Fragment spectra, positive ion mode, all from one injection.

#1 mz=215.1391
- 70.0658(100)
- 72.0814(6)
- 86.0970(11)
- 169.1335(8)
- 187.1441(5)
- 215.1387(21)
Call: Tentative: H-Pro-Val-OH (C10H18N2O3, [M+H]+), CC(C)C(NC(=O)C1CCCN1)C(=O)O, or a close isomer. Belongs to Organic acids and derivatives / Carboxylic acids and derivatives. Retention 7.9 min.
Peak formulas, by exact mass: 70.0658 = C4H8N+; 72.0814 = C4H10N+; 86.0970 = C5H12N+; 169.1335 = C9H17N2O+ (loss of CH2O2); 187.1441 = C9H19N2O2+ (loss of CO); 215.1387 = precursor

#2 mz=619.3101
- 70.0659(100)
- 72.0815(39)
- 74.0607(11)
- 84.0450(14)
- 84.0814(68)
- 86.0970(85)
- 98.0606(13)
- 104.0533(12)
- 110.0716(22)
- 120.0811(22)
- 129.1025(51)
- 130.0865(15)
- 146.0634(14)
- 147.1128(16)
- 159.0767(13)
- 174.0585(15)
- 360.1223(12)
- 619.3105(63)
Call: C26H47N6O9S+; most likely C26H46N6O9S as [M+H]+. No structure assigned. Likely class: Polypeptides. (p = 0.91). Retention 8.0 min.
Structure candidates for C26H46N6O9S [M+H]+, most likely first: CCC(C)C(NC(=O)C(C)NC(=O)C(CC(=O)O)NC(=O)C(CCSC)NC(C)=O)C(=O)NC(CCCCN)C(=O)O (in silico) 0.15; other 0.85
Peak formulas, by exact mass: 70.0659 = C4H8N+; 72.0815 = C4H10N+; 74.0607 = C3H8NO+; 84.0450 = C4H6NO+; 84.0814 = C5H10N+; 86.0970 = C5H12N+; 98.0606 = C5H8NO+; 104.0533 = C4H10NS+; 110.0716 = C5H8N3+; 120.0811 = C8H10N+; 129.1025 = C6H13N2O+; 130.0865 = C6H12NO2+; 146.0634 = C6H12NOS+; 147.1128 = C6H15N2O2+; 159.0767 = C6H11N2O3+; 174.0585 = C7H12NO2S+; 360.1223 = C14H22N3O6S+; 619.3105 = precursor

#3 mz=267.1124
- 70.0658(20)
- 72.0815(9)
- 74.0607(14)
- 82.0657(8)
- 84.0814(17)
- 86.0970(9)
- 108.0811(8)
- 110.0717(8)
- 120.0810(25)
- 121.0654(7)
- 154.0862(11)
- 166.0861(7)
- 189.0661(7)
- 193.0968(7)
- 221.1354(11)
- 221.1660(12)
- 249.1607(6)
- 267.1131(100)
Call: Best ion formula, uncertain: C16H15N2O2+. (p = 0.83). Retention 8.0 min.
Peak formulas, by exact mass: 70.0658 = C4H8N+; 74.0607 = C3H8NO+; 82.0657 = C5H8N+; 108.0811 = C7H10N+; 120.0810 = C8H10N+; 121.0654 = C8H9O+; 189.0661 = C10H9N2O2+ (loss of C6H6); 267.1131 = precursor

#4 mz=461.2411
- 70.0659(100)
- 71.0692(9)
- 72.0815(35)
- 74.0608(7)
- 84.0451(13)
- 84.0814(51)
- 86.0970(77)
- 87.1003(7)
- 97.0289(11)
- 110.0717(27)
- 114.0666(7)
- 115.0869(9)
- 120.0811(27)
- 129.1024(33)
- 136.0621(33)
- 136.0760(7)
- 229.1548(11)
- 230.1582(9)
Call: C20H37N4O6S+; most likely C20H36N4O6S as [M+H]+. No structure assigned. (p = 0.95). Retention 8.0 min.
Peak formulas, by exact mass: 70.0659 = C4H8N+; 72.0815 = C4H10N+; 74.0608 = C3H8NO+; 84.0451 = C4H6NO+; 84.0814 = C5H10N+; 86.0970 = C5H12N+; 97.0289 = C5H5O2+; 110.0717 = C5H8N3+; 114.0666 = C4H8N3O+; 115.0869 = C5H11N2O+; 120.0811 = C8H10N+; 129.1024 = C6H13N2O+; 136.0760 = C8H10NO+; 229.1548 = C11H21N2O3+; 230.1582 = C12H24NOS+

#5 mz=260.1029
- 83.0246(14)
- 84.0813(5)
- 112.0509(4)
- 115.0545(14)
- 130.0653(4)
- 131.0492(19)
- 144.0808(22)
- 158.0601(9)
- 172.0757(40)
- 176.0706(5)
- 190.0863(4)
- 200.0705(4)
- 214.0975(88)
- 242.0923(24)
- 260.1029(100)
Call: C13H14N3O3+; most likely C13H13N3O3 as [M+H]+. No structure assigned. (p = 0.84). Retention 8.0 min.
Peak formulas, by exact mass: 83.0246 = C3H3N2O+; 84.0813 = C5H10N+; 112.0509 = C4H6N3O+; 115.0545 = C9H7+; 130.0653 = C9H8N+; 131.0492 = C9H7O+; 144.0808 = C10H10N+; 158.0601 = C10H8NO+; 172.0757 = C11H10NO+ (loss of C2H4N2O2); 176.0706 = C10H10NO2+ (loss of C3H4N2O); 190.0863 = C11H12NO2+ (loss of C2H2N2O); 200.0705 = C12H10NO2+ (loss of CH4N2O); 214.0975 = C12H12N3O+ (loss of CH2O2); 242.0923 = C13H12N3O2+ (loss of H2O); 260.1029 = precursor

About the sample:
Acquired on: Q Exactive
This injection: run type: medium control; medium: SY; extract: methanol
Data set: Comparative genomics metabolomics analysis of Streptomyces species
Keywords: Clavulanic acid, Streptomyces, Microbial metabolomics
